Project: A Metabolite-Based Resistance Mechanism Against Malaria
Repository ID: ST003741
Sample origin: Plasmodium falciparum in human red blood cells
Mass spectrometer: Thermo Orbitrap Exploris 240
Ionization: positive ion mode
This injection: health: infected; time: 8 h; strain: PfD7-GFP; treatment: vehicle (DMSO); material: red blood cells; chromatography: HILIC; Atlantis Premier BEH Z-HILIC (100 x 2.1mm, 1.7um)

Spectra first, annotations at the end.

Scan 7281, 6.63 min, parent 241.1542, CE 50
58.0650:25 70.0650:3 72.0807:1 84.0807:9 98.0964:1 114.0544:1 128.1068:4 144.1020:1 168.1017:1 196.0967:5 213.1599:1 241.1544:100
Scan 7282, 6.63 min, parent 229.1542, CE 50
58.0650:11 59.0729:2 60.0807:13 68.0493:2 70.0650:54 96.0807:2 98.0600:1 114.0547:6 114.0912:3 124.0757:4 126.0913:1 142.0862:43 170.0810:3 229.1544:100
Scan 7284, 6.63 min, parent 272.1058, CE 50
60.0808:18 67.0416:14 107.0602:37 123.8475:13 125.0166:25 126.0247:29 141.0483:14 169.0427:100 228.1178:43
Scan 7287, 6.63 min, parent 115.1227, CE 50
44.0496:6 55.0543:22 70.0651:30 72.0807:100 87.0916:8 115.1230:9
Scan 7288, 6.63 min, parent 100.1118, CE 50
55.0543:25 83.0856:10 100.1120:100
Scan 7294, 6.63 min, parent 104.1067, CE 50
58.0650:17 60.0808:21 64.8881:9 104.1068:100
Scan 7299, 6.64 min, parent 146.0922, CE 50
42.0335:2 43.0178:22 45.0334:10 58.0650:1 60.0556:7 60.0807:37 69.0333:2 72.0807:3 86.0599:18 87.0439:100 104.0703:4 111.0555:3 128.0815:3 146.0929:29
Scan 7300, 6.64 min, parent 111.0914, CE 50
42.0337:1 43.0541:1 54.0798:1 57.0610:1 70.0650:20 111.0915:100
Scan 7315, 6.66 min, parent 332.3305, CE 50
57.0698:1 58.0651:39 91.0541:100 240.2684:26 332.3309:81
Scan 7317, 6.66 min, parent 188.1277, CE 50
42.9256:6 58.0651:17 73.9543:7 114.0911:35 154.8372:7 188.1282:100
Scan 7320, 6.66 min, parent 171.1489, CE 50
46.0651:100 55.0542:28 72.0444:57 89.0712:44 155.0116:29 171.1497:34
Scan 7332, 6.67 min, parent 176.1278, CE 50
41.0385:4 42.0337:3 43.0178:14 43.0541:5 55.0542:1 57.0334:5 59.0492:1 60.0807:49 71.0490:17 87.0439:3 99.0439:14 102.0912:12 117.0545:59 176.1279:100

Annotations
7281 (241.1542): Ion formula C12H21N2O3+; adduct and structure open. Class: Carboxylic acids and derivatives. Estimated probability 1.00.
Peaks: m/z 58.0650 C3H8N+; m/z 70.0650 C4H8N+; m/z 84.0807 C5H10N+; m/z 98.0964 C6H12N+; m/z 128.1068 C7H14NO+; m/z 144.1020 C7H14NO2+ (loss of C5H7NO); m/z 196.0967 C10H14NO3+ (loss of C2H7N); m/z 241.1544 C12H21N2O3+ (precursor)
Ranked candidates: 30% N,N-dimethyl-prolyl-proline, C[N+]1(C)CCCC1C(=O)N1CCCC1C(=O)O as [M]+; 3% CN(C)CCC=CC(=O)N1CCCC1C(=O)O as [M+H]+ (in silico); 67% other
7282 (229.1542): Ion formula C11H21N2O3+; adduct and structure open. Class: Carboxylic acids and derivatives.
Peaks: m/z 58.0650 C3H8N+; m/z 60.0807 C3H10N+; m/z 68.0493 C4H6N+; m/z 70.0650 C4H8N+; m/z 96.0807 C6H10N+; m/z 114.0547 C5H8NO2+; m/z 114.0912 C6H12NO+; m/z 124.0757 C7H10NO+; m/z 142.0862 C7H12NO2+ (loss of C4H9NO); m/z 170.0810 C8H12NO3+ (loss of C3H9N); m/z 229.1544 C11H21N2O3+ (precursor)
Ranked candidates for C11H20N2O3 [M]+: 30% Tmap, CC(C(=O)N1CCCC1C(=O)[O-])[N+](C)(C)C; 70% other
7284 (272.1058): Ion formula C11H18N3O3S+; adduct and structure open. Estimated probability 1.00.
Peaks: m/z 60.0808 C3H10N+; m/z 107.0602 C6H7N2+; m/z 125.0166 C5H5N2S+; m/z 126.0247 C5H6N2S+•; m/z 141.0483 C6H9N2S+; m/z 169.0427 C7H9N2OS+
7287 (115.1227): Ion C6H15N2+, likely [M+H]+ of C6H14N2; structure open. Estimated probability 0.74.
Peaks: m/z 44.0496 C2H6N+ (loss of C4H9N); m/z 55.0543 C4H7+ (loss of C2H8N2); m/z 70.0651 C4H8N+ (loss of C2H7N); m/z 72.0807 C4H10N+ (loss of C2H5N); m/z 87.0916 C4H11N2+ (loss of C2H4); m/z 115.1230 C6H15N2+ (precursor)
Ranked candidates for C6H14N2 [M+H]+: 5% 2,4,5-trimethylimidazolidine, CC1NC(C)C(C)N1; 4% 2-methyl-1,3-diazepane, CC1NCCCCN1; 4% N'-ethenylbutane-1,4-diamine, C=CNCCCCN; 3% 2-(aziridin-1-yl)-2-methylpropan-1-amine, CC(C)(CN)N1CC1; 84% other
7288 (100.1118): Ion formula C6H14N+; adduct and structure open. Estimated probability 1.00.
Peaks: m/z 55.0543 C4H7+ (loss of C2H7N); m/z 83.0856 C6H11+ (loss of NH3); m/z 100.1120 C6H14N+ (precursor)
7294 (104.1067): Ion formula C5H14NO+; adduct and structure open.
Peaks: m/z 58.0650 C3H8N+ (loss of C2H6O); m/z 60.0808 C3H10N+ (loss of C2H4O); m/z 104.1068 C5H14NO+ (precursor)
7299 (146.0922): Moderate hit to 4-guanidinobutanoic acid, N=C(N)NCCCC(=O)O; C5H11N3O2 as [M+H]+. The formula is firmer than the structure.
Peaks: m/z 43.0178 C2H3O+; m/z 45.0334 C2H5O+; m/z 58.0650 C3H8N+ (loss of C2H4N2O2); m/z 69.0333 C4H5O+ (loss of CH7N3O); m/z 72.0807 C4H10N+ (loss of CH2N2O2); m/z 86.0599 C4H8NO+ (loss of CH4N2O); m/z 87.0439 C4H7O2+ (loss of CH5N3); m/z 104.0703 C4H10NO2+ (loss of CH2N2); m/z 111.0555 C5H7N2O+ (loss of H2O + NH3); m/z 128.0815 C5H10N3O+ (loss of H2O); m/z 146.0929 C5H12N3O2+ (precursor)
7300 (111.0914): Ion formula C6H11N2+; adduct and structure open. Estimated probability 0.99.
Peaks: m/z 42.0337 C2H4N+ (loss of C4H7N); m/z 70.0650 C4H8N+ (loss of C2H3N); m/z 111.0915 C6H11N2+ (precursor)
7315 (332.3305): Benzyl-dimethyl-tetradecylammonium, CCCCCCCCCCCCCC[N+](C)(C)Cc1ccccc1 or a close isomer (C23H42N, [M]+). Class: Benzene and substituted derivatives. Estimated probability 0.97.
Peaks: m/z 58.0651 C3H8N+; m/z 91.0541 C7H7+; m/z 240.2684 C16H34N+ (loss of C7H8); m/z 332.3309 C23H42N+ (precursor)
Ranked candidates for C23H42N [M]+: 97% Benzyl-dimethyl-tetradecylammonium, CCCCCCCCCCCCCC[N+](C)(C)Cc1ccccc1; 3% other
7317 (188.1277): Ion formula C9H18NO3+; adduct and structure open.
Peaks: m/z 58.0651 C3H8N+; m/z 114.0911 C6H12NO+ (loss of C3H6O2); m/z 188.1282 C9H18NO3+ (precursor)
Ranked candidates for C9H18NO3 [M]+: 13% (4,4-dimethylmorpholin-4-ium-2-yl) propanoate, CCC(=O)OC1C[N+](C)(C)CCO1; 87% other
7320 (171.1489): Ion C9H19N2O+, likely [M+H]+ of C9H18N2O; structure open. Class: Organic carbonic acids and derivatives.
Peaks: m/z 46.0651 C2H8N+; m/z 55.0542 C4H7+; m/z 72.0444 C3H6NO+ (loss of C6H13N); m/z 89.0712 C3H9N2O+ (loss of C6H10); m/z 171.1497 C9H19N2O+ (precursor)
Ranked candidates for C9H18N2O [M+H]+: 15% 3-Cyclohexyl-1,1-dimethylurea, CN(C)C(=O)NC1CCCCC1; 85% other
7332 (176.1278): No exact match. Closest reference: Carnitine, C[N+](C)(C)CC(O)CC(=O)[O-] ([M+H]+ 162.1125), shifted by +14.0157 (+CH2). So [M+H]+ of C8H17NO3. Probably one more CH2 (methylated form or homolog); the site is not known.
Peaks: m/z 41.0385 C3H5+; m/z 43.0178 C2H3O+; m/z 43.0541 C3H7+; m/z 55.0542 C4H7+; m/z 57.0334 C3H5O+; m/z 60.0807 C3H10N+; m/z 71.0490 C4H7O+; m/z 99.0439 C5H7O2+ (loss of C3H11NO); m/z 102.0912 C5H12NO+ (loss of C3H6O2); m/z 117.0545 C5H9O3+ (loss of C3H9N); m/z 176.1279 C8H18NO3+ (precursor)
